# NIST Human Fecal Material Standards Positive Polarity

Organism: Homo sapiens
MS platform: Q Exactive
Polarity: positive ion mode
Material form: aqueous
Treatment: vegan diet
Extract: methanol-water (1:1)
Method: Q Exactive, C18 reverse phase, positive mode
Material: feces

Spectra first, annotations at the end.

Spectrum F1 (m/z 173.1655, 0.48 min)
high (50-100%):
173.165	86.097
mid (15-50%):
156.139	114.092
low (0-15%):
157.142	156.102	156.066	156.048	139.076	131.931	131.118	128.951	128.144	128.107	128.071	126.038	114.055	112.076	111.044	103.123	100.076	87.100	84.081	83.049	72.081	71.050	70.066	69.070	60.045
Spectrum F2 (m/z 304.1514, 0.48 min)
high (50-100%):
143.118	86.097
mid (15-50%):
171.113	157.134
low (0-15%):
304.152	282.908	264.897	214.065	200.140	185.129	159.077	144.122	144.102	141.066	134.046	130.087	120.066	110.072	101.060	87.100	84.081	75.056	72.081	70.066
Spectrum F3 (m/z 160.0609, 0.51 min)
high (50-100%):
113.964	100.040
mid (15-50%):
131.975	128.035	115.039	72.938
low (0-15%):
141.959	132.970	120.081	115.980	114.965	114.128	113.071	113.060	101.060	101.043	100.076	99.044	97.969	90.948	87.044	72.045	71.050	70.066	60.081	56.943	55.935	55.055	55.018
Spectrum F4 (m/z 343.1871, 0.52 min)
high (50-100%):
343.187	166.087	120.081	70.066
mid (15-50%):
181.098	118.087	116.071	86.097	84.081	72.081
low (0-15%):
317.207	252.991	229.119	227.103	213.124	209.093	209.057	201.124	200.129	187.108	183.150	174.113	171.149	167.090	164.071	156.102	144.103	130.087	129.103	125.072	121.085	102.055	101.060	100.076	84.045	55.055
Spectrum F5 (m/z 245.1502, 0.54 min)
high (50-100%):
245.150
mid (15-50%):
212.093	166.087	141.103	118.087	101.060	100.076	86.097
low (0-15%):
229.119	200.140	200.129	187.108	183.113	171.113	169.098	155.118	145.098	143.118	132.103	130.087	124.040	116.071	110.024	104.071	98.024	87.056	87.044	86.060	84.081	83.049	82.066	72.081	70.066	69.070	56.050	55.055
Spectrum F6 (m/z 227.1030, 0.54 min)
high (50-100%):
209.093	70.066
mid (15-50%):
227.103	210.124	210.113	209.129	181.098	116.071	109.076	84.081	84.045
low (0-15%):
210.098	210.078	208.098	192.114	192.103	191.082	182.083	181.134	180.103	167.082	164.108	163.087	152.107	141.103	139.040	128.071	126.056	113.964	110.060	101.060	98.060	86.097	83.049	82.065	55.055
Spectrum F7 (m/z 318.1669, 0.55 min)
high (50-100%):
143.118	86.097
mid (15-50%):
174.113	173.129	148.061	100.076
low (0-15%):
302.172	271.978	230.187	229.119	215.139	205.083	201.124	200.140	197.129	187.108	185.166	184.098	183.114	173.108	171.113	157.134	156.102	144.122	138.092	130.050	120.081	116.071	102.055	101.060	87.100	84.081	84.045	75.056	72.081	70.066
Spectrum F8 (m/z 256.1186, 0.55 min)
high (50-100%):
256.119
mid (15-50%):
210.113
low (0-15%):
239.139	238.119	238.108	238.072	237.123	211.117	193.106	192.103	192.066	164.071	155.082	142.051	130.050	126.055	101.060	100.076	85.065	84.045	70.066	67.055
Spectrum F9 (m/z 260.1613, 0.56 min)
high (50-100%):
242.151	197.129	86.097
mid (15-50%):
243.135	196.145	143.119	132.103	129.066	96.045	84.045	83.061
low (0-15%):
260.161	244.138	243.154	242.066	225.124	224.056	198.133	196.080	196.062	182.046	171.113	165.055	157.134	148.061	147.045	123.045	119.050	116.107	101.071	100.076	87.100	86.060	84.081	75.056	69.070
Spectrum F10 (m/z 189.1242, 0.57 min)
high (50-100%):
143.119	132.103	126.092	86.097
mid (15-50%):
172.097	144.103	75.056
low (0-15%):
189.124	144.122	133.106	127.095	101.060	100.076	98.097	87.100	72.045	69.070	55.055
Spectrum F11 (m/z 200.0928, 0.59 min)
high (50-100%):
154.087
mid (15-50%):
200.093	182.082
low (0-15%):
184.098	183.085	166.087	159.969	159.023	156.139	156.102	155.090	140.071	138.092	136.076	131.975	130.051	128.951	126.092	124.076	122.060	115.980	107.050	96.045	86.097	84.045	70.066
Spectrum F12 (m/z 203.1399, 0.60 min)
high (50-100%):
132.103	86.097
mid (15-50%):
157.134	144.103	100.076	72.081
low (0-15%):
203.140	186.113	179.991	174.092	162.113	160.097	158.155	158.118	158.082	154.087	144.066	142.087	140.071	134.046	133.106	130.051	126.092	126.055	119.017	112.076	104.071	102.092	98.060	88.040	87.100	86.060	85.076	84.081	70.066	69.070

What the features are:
F1 (173.1655): Likely formula C9H20N2O ([M+H]+, ion C9H21N2O+).
Peaks: 71.050 C4H7O+; 72.081 C4H10N+; 83.049 C5H7O+ loss of C4H14N2; 86.097 C5H12N+ loss of C4H9NO; 100.076 C5H10NO+ loss of C4H11N; 103.123 C5H15N2+ loss of C4H6O; 114.092 C6H12NO+ loss of C3H9N; 128.144 C8H18N+ loss of CH3NO; 131.118 C6H15N2O+ loss of C3H6; 156.139 C9H18NO+ loss of NH3; 173.165 C9H21N2O+ (precursor)
F2 (304.1514): Likely formula C12H21N3O6 ([M+H]+, ion C12H22N3O6+).
Peaks: 75.056 C2H7N2O+; 84.081 C5H10N+; 86.097 C5H12N+; 143.118 C7H15N2O+; 157.134 C8H17N2O+; 171.113 C8H15N2O2+; 185.129 C9H17N2O2+; 200.140 C9H18N3O2+; 304.152 C12H22N3O6+ (precursor)
Ranked candidates for C12H21N3O6 [M+H]+: Gly-Ile-Asp, CCC(C)C(NC(=O)CN)C(=O)NC(CC(=O)O)C(=O)O, p=0.10; Gly-Leu-Asp, CC(C)CC(NC(=O)CN)C(=O)NC(CC(=O)O)C(=O)O, p=0.06; not listed, p=0.84
F3 (160.0609): Likely formula C6H9NO4 ([M+H]+, ion C6H10NO4+).
Peaks: 60.081 C3H10N+ loss of C3O4; 70.066 C4H8N+ loss of C2H2O4; 87.044 C4H7O2+ loss of C2H3NO2; 100.040 C4H6NO2+ loss of C2H4O2; 101.060 C5H9O2+ loss of CHNO2; 115.039 C5H7O3+ loss of CH3NO; 128.035 C5H6NO3+ loss of CH4O
Ranked candidates for C6H9NO4 [M+H]+: COC(=O)CCC(=O)C(N)=O (in silico), p=0.17; not listed, p=0.83
F4 (343.1871): Best ion formula, uncertain: C16H27N2O6+. Another ion of the same compound would help confirm this.
Peaks: 55.055 C4H7+; 70.066 C4H8N+; 72.081 C4H10N+; 84.045 C4H6NO+; 84.081 C5H10N+; 86.097 C5H12N+; 100.076 C5H10NO+; 101.060 C5H9O2+; 102.055 C4H8NO2+; 116.071 C5H10NO2+; 118.087 C5H12NO2+; 120.081 C8H10N+; 125.072 C6H9N2O+; 129.103 C6H13N2O+; 130.087 C6H12NO2+; 144.103 C7H14NO2+; 156.102 C8H14NO2+; 164.071 C9H10NO2+; 166.087 C9H12NO2+; 171.149 C9H19N2O+; 174.113 C8H16NO3+; 181.098 C9H13N2O2+; 183.150 C10H19N2O+; 187.108 C8H15N2O3+; 200.129 C10H18NO3+; 201.124 C9H17N2O3+; 209.093 C10H13N2O3+; 213.124 C10H17N2O3+; 227.103 C10H15N2O4+; 229.119 C10H17N2O4+; 343.187 C16H27N2O6+ (precursor)
F5 (245.1502): The ion is C11H21N2O4+. Class: Carboxylic acids and derivatives.
Peaks: 55.055 C4H7+; 56.050 C3H6N+; 69.070 C5H9+; 70.066 C4H8N+; 72.081 C4H10N+; 82.066 C5H8N+; 83.049 C5H7O+; 84.081 C5H10N+; 86.060 C4H8NO+; 86.097 C5H12N+; 87.044 C4H7O2+; 87.056 C3H7N2O+; 98.024 C4H4NO2+; 100.076 C5H10NO+; 101.060 C5H9O2+; 104.071 C4H10NO2+; 110.024 C5H4NO2+; 116.071 C5H10NO2+; 118.087 C5H12NO2+; 124.040 C6H6NO2+; 130.087 C6H12NO2+; 132.103 C6H14NO2+; 141.103 C7H13N2O+; 143.118 C7H15N2O+; 145.098 C6H13N2O2+; 155.118 C8H15N2O+ loss of C3H6O3; 166.087 C9H12NO2+ loss of C2H9NO2; 169.098 C8H13N2O2+ loss of C3H8O2; 171.113 C8H15N2O2+ loss of C3H6O2; 183.113 C9H15N2O2+ loss of C2H6O2; 187.108 C8H15N2O3+ loss of C3H6O; 200.129 C10H18NO3+ loss of CH3NO; 229.119 C10H17N2O4+ loss of CH4; 245.150 C11H21N2O4+ (precursor)
F6 (227.1030): The ion is C10H15N2O4+.
Peaks: 55.055 C4H7+; 70.066 C4H8N+; 83.049 C5H7O+; 84.045 C4H6NO+; 84.081 C5H10N+; 86.097 C5H12N+; 98.060 C5H8NO+; 101.060 C5H9O2+; 109.076 C6H9N2+; 110.060 C6H8NO+; 116.071 C5H10NO2+; 126.056 C6H8NO2+; 128.071 C6H10NO2+ loss of C4H5NO2; 139.040 C7H7O3+ loss of C3H8N2O; 163.087 C9H11N2O+ loss of CH2O2 + H2O; 167.082 C8H11N2O2+ loss of C2H4O2; 181.098 C9H13N2O2+ loss of CH2O2; 182.083 C9H12NO3+ loss of CH3NO; 209.093 C10H13N2O3+ loss of H2O; 210.078 C10H12NO4+ loss of NH3; 227.103 C10H15N2O4+ (precursor)
F7 (318.1669): Likely formula C13H23N3O6 ([M+H]+, ion C13H24N3O6+). Class: Polypeptides.
Peaks: 70.066 C4H8N+; 72.081 C4H10N+; 75.056 C2H7N2O+; 84.045 C4H6NO+; 86.097 C5H12N+; 100.076 C5H10NO+; 101.060 C5H9O2+; 102.055 C4H8NO2+; 120.081 C8H10N+; 130.050 C5H8NO3+; 138.092 C8H12NO+; 143.118 C7H15N2O+; 148.061 C5H10NO4+; 156.102 C8H14NO2+; 157.134 C8H17N2O+; 171.113 C8H15N2O2+; 173.108 C11H13N2+; 173.129 C8H17N2O2+; 174.113 C8H16NO3+; 184.098 C9H14NO3+; 185.166 C10H21N2O+; 187.108 C8H15N2O3+; 197.129 C10H17N2O2+; 200.140 C9H18N3O2+; 201.124 C9H17N2O3+; 205.083 C7H13N2O5+; 215.139 C10H19N2O3+; 229.119 C10H17N2O4+ loss of C3H7NO2; 230.187 C11H24N3O2+ loss of C2O4
F8 (256.1186): Likely formula C12H17NO5 ([M+H]+, ion C12H18NO5+).
Peaks: 85.065 C5H9O+; 126.055 C6H8NO2+; 192.103 C11H14NO2+ loss of CH2O2 + H2O; 210.113 C11H16NO3+ loss of CH2O2; 256.119 C12H18NO5+ (precursor)
F9 (260.1613): Likely formula C11H21N3O4 ([M+H]+, ion C11H22N3O4+).
Peaks: 69.070 C5H9+; 75.056 C2H7N2O+; 83.061 C4H7N2+; 84.045 C4H6NO+; 84.081 C5H10N+; 86.060 C4H8NO+; 86.097 C5H12N+; 96.045 C5H6NO+; 101.071 C4H9N2O+; 116.107 C6H14NO+; 119.050 C8H7O+; 123.045 C7H7O2+; 129.066 C5H9N2O2+; 132.103 C6H14NO2+; 143.119 C7H15N2O+; 148.061 C5H10NO4+; 196.145 C10H18N3O+ loss of CH2O2 + H2O; 197.129 C10H17N2O2+ loss of CH5NO2; 242.151 C11H20N3O3+ loss of H2O; 243.135 C11H19N2O4+ loss of NH3; 260.161 C11H22N3O4+ (precursor)
Ranked candidates for C11H21N3O4 [M+H]+: Gln-Ile, CCC(C)C(NC(=O)C(N)CCC(N)=O)C(=O)O, p=0.10; Gln-Leu, CC(C)CC(NC(=O)C(N)CCC(N)=O)C(=O)O, p=0.06; not listed, p=0.84
F10 (189.1242): Likely formula C8H16N2O3 ([M+H]+, ion C8H17N2O3+). Class: Carboxylic acids and derivatives.
Peaks: 69.070 C5H9+; 72.045 C3H6NO+; 75.056 C2H7N2O+; 86.097 C5H12N+; 98.097 C6H12N+ loss of C2H5NO3; 100.076 C5H10NO+ loss of C3H7NO2; 101.060 C5H9O2+ loss of C3H8N2O; 126.092 C7H12NO+ loss of CH5NO2; 132.103 C6H14NO2+ loss of C2H3NO; 143.119 C7H15N2O+ loss of CH2O2; 144.103 C7H14NO2+ loss of CH3NO; 172.097 C8H14NO3+ loss of NH3; 189.124 C8H17N2O3+ (precursor)
Ranked candidates for C8H16N2O3 [M+H]+: Gly-Ile, CCC(C)C(NC(=O)CN)C(=O)O, p=0.21; Gly-Leu, CC(C)CC(NC(=O)CN)C(=O)O, p=0.04; not listed, p=0.75
F11 (200.0928): Best ion formula, uncertain: C9H14NO4+.
Peaks: 84.045 C4H6NO+; 86.097 C5H12N+; 126.092 C7H12NO+ loss of C2H2O3; 130.051 C5H8NO3+ loss of C4H6O; 136.076 C8H10NO+ loss of CH2O2 + H2O; 138.092 C8H12NO+ loss of CH2O3; 140.071 C7H10NO2+ loss of C2H4O2; 154.087 C8H12NO2+ loss of CH2O2; 156.102 C8H14NO2+ loss of CO2; 182.082 C9H12NO3+ loss of H2O; 200.093 C9H14NO4+ (precursor)
F12 (203.1399): Likely formula C9H18N2O3 ([M+H]+, ion C9H19N2O3+).
Peaks: 70.066 C4H8N+; 72.081 C4H10N+; 84.081 C5H10N+; 86.060 C4H8NO+; 86.097 C5H12N+; 100.076 C5H10NO+; 112.076 C6H10NO+ loss of C3H9NO2; 126.092 C7H12NO+ loss of C2H7NO2; 132.103 C6H14NO2+ loss of C3H5NO; 140.071 C7H10NO2+ loss of C2H9NO; 142.087 C7H12NO2+ loss of C2H7NO; 144.103 C7H14NO2+ loss of C2H5NO; 154.087 C8H12NO2+ loss of CH7NO; 157.134 C8H17N2O+ loss of CH2O2; 158.082 C7H12NO3+ loss of C2H7N; 160.097 C7H14NO3+ loss of C2H5N; 186.113 C9H16NO3+ loss of NH3; 203.140 C9H19N2O3+ (precursor)
Ranked candidates for C9H18N2O3 [M+H]+: Ala-Leu, CC(C)CC(NC(=O)C(C)N)C(=O)O, p=0.11; Ala-Ile, CCC(C)C(NC(=O)C(C)N)C(=O)O, p=0.08; not listed, p=0.81
